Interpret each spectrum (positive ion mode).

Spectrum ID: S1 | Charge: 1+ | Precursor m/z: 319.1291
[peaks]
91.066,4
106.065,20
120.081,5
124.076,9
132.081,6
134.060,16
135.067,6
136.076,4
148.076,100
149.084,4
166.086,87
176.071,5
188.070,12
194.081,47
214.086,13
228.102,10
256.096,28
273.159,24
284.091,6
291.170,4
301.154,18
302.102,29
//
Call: Tentative composition C16H19N2O5+. (p = 0.59). It comes off at 281 s.
Peaks: 106.065 C7H8N+; 120.081 C8H10N+; 124.076 C7H10NO+; 132.081 C9H10N+; 134.060 C8H8NO+; 136.076 C8H10NO+; 148.076 C9H10NO+; 166.086 C9H12NO2+; 176.071 C10H10NO2+; 188.070 C11H10NO2+; 194.081 C10H12NO3+; 214.086 C13H12NO2+; 228.102 C14H14NO2+ (loss of C2H5NO3); 256.096 C15H14NO3+ (loss of CH5NO2); 284.091 C16H14NO4+ (loss of H2O + NH3); 302.102 C16H16NO5+ (loss of NH3)

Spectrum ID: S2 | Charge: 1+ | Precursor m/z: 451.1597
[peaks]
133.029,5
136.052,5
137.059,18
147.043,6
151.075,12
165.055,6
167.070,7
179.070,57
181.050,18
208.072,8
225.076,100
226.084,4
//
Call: Likely formula C22H26O10 ([M+H]+, ion C22H27O10+). (p = 0.74). It comes off at 282 s.
Candidates for C22H26O10 [M+H]+, with the chance of each: COc1cc(C(=O)C(CO)Oc2c(OC)cc(C(=O)CCO)cc2OC)cc(OC)c1O (in silico) (0.12); COc1cc(C(=O)CC(O)Oc2c(OC)cc(C(=O)CCO)cc2OC)cc(OC)c1O (0.03); something else (0.85)
Peaks: 133.029 C8H5O2+; 137.059 C8H9O2+; 147.043 C9H7O2+; 151.075 C9H11O2+; 165.055 C9H9O3+; 167.070 C9H11O3+; 179.070 C10H11O3+; 181.050 C9H9O4+; 225.076 C11H13O5+

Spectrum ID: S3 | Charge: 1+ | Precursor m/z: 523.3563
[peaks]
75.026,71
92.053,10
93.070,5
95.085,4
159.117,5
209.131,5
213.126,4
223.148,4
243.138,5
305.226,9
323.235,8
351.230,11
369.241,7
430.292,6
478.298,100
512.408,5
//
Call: Ion formula C29H51N2O4S+; adduct and structure open. Another ion of the same compound would help confirm this. (p = 0.92). It comes off at 343 s.
Peaks: 75.026 C3H7S+; 92.053 C3H10NS+; 93.070 C7H9+; 95.085 C7H11+; 159.117 C12H15+; 243.138 C16H19O2+; 305.226 C15H33N2O2S+; 323.235 C15H35N2O3S+; 351.230 C16H35N2O4S+; 478.298 C27H44NO4S+ (loss of C2H7N)

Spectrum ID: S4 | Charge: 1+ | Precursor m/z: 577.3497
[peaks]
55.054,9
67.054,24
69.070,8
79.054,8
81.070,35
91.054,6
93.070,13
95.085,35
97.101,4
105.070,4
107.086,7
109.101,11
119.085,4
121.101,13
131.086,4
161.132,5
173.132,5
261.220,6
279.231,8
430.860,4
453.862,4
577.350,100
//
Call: Ion formula C34H50NaO6+; adduct and structure open. Another ion of the same compound would help confirm this. (p = 0.90). It comes off at 542 s.
Peaks: 55.054 C4H7+; 67.054 C5H7+; 69.070 C5H9+; 79.054 C6H7+; 81.070 C6H9+; 91.054 C7H7+; 93.070 C7H9+; 95.085 C7H11+; 97.101 C7H13+; 105.070 C8H9+; 107.086 C8H11+; 109.101 C8H13+; 119.085 C9H11+; 121.101 C9H13+; 131.086 C10H11+; 161.132 C12H17+; 173.132 C13H17+; 261.220 C18H29O+; 279.231 C18H31O2+; 577.350 precursor

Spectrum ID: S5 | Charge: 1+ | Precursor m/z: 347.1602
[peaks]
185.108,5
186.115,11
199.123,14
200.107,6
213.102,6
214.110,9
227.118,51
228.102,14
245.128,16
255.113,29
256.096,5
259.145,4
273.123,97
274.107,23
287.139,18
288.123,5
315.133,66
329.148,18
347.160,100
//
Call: Ion formula C18H23N2O5+; adduct and structure open. (p = 0.99). It comes off at 238 s.
Peaks: 185.108 C12H13N2+; 186.115 C12H14N2+•; 199.123 C13H15N2+; 200.107 C13H14NO+; 213.102 C13H13N2O+; 227.118 C14H15N2O+; 228.102 C14H14NO2+; 245.128 C14H17N2O2+; 255.113 C15H15N2O2+ (loss of C3H8O3); 256.096 C15H14NO3+ (loss of C3H9NO2); 259.145 C15H19N2O2+ (loss of C3H4O3); 273.123 C15H17N2O3+ (loss of C3H6O2); 274.107 C15H16NO4+ (loss of C3H7NO); 287.139 C16H19N2O3+ (loss of C2H4O2); 288.123 C16H18NO4+ (loss of C2H5NO); 315.133 C17H19N2O4+ (loss of CH4O); 329.148 C18H21N2O4+ (loss of H2O); 347.160 precursor

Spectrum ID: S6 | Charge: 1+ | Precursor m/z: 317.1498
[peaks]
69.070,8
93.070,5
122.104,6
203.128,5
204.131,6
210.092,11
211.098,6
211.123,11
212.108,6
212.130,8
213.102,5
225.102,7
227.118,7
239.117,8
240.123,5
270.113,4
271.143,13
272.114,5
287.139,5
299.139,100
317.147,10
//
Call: Likely formula C17H20N2O4 ([M+H]+, ion C17H21N2O4+). Class: Tetrapyrroles and derivatives. (p = 0.94). It comes off at 310 s.
Candidates for C17H20N2O4 [M+H]+, with the chance of each: C=CC1=C(C)C(=O)NC1=Cc1[nH]c(OC)c(CCC(=O)O)c1C (0.04); CCC1=C2Cn3c(cc(C(O)C=O)c(COC)c3=O)C2=NCC1 (0.04); C=CC1=C(C)C(=O)NC1=Cc1[nH]c(CO)c(CCC(=O)O)c1C (in silico) (0.03); something else (0.89)
Peaks: 69.070 C5H9+; 93.070 C7H9+; 210.092 C14H12NO+; 211.123 C14H15N2+; 212.108 C14H14NO+; 213.102 C13H13N2O+; 225.102 C14H13N2O+ (loss of C3H8O3); 227.118 C14H15N2O+ (loss of C3H6O3); 239.117 C15H15N2O+ (loss of C2H6O3); 240.123 C12H18NO4+ (loss of C5H3N); 270.113 C16H16NO3+ (loss of CH5NO); 287.139 C16H19N2O3+ (loss of CH2O); 299.139 C17H19N2O3+ (loss of H2O); 317.147 precursor

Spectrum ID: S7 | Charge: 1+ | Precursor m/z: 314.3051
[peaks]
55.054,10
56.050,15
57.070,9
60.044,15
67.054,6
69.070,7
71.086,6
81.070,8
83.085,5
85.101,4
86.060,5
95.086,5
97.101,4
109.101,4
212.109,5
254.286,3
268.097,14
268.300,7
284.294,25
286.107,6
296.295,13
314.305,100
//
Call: Ion formula C19H40NO2+; adduct and structure open. (p = 1.00). It comes off at 422 s.
Candidates for C19H39NO2 [M+H]+, with the chance of each: 2-amino-1-hydroxynonadecan-3-one, CCCCCCCCCCCCCCCCC(=O)C(N)CO (0.10); something else (0.90)
Peaks: 55.054 C4H7+; 56.050 C3H6N+; 57.070 C4H9+; 60.044 C2H6NO+; 67.054 C5H7+; 69.070 C5H9+; 71.086 C5H11+; 81.070 C6H9+; 83.085 C6H11+; 85.101 C6H13+; 86.060 C4H8NO+; 95.086 C7H11+; 97.101 C7H13+; 109.101 C8H13+; 268.300 C18H38N+ (loss of CH2O2); 284.294 C18H38NO+ (loss of CH2O); 296.295 C19H38NO+ (loss of H2O); 314.305 precursor

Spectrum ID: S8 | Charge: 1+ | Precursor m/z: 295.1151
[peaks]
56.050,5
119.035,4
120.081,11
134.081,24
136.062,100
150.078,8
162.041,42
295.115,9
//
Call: Likely formula C11H14N6O4 ([M+H]+, ion C11H15N6O4+). (p = 0.97). It comes off at 205 s.
Candidates for C11H14N6O4 [M+H]+, with the chance of each: COC(=O)C(NC(=O)Nc1ncnc2nc[nH]c12)C(C)O (in silico) (0.21); something else (0.79)
Peaks: 56.050 C3H6N+; 119.035 C5H3N4+; 120.081 C8H10N+; 134.081 C5H12NO3+; 136.062 C5H6N5+; 150.078 C6H8N5+; 162.041 C6H4N5O+; 295.115 precursor

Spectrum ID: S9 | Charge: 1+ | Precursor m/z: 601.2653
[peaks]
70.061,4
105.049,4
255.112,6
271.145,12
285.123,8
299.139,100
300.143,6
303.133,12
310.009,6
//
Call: Ion formula C33H37N4O7+; adduct and structure open. Class: Tetrapyrroles and derivatives. (p = 0.95). It comes off at 350 s.
Peaks: 271.145 C16H19N2O2+; 285.123 C16H17N2O3+; 299.139 C17H19N2O3+; 303.133 C16H19N2O4+

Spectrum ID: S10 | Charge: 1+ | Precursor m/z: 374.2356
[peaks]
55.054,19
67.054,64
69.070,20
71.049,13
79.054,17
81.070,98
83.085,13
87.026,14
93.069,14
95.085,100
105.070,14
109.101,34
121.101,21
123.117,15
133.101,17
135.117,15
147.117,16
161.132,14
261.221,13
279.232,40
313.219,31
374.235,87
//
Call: Ion C19H36NO4S+; neutral C19H35NO4S, RDBE 3; structure open. It comes off at 294 s.
Peaks: 55.054 C4H7+; 67.054 C5H7+; 69.070 C5H9+; 71.049 C4H7O+; 79.054 C6H7+; 81.070 C6H9+; 83.085 C6H11+; 87.026 C4H7S+; 93.069 C7H9+; 95.085 C7H11+; 105.070 C8H9+; 109.101 C8H13+; 121.101 C9H13+; 123.117 C9H15+; 133.101 C10H13+; 135.117 C10H15+; 147.117 C11H15+; 161.132 C12H17+; 261.221 C18H29O+; 279.232 C18H31O2+ (loss of CH5NO2S); 313.219 C18H33O2S+ (loss of CH3NO2); 374.235 precursor

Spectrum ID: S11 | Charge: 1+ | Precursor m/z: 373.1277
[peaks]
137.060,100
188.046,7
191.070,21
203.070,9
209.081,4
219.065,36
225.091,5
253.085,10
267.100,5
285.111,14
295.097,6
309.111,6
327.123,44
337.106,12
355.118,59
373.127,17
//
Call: Ion formula C20H21O7+; adduct and structure open. (p = 1.00). It comes off at 276 s.
Peaks: 137.060 C8H9O2+; 191.070 C11H11O3+; 203.070 C12H11O3+; 209.081 C11H13O4+; 219.065 C12H11O4+; 225.091 C15H13O2+; 253.085 C16H13O3+; 285.111 C17H17O4+ (loss of C3H4O3); 295.097 C18H15O4+ (loss of C2H6O3); 327.123 C19H19O5+ (loss of CH2O2); 337.106 C20H17O5+ (loss of 2 H2O); 355.118 C20H19O6+ (loss of H2O); 373.127 precursor

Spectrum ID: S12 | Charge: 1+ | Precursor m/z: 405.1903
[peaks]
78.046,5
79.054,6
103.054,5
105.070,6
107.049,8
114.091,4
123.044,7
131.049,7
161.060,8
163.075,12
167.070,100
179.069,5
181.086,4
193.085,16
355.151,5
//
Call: Ion formula C22H29O7+; adduct and structure open. (p = 1.00). It comes off at 269 s.
Peaks: 79.054 C6H7+; 103.054 C8H7+; 105.070 C8H9+; 107.049 C7H7O+; 123.044 C7H7O2+; 131.049 C9H7O+; 161.060 C10H9O2+; 163.075 C10H11O2+; 167.070 C9H11O3+; 179.069 C10H11O3+; 181.086 C10H13O3+; 193.085 C11H13O3+

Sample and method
Sample origin: Mus musculus
Mass spectrometer: Q Exactive
Sample metadata: material: feces; genotype: Baat knockout; extract: 70% methanol
Data set: BAAT knockout mouse metabolome
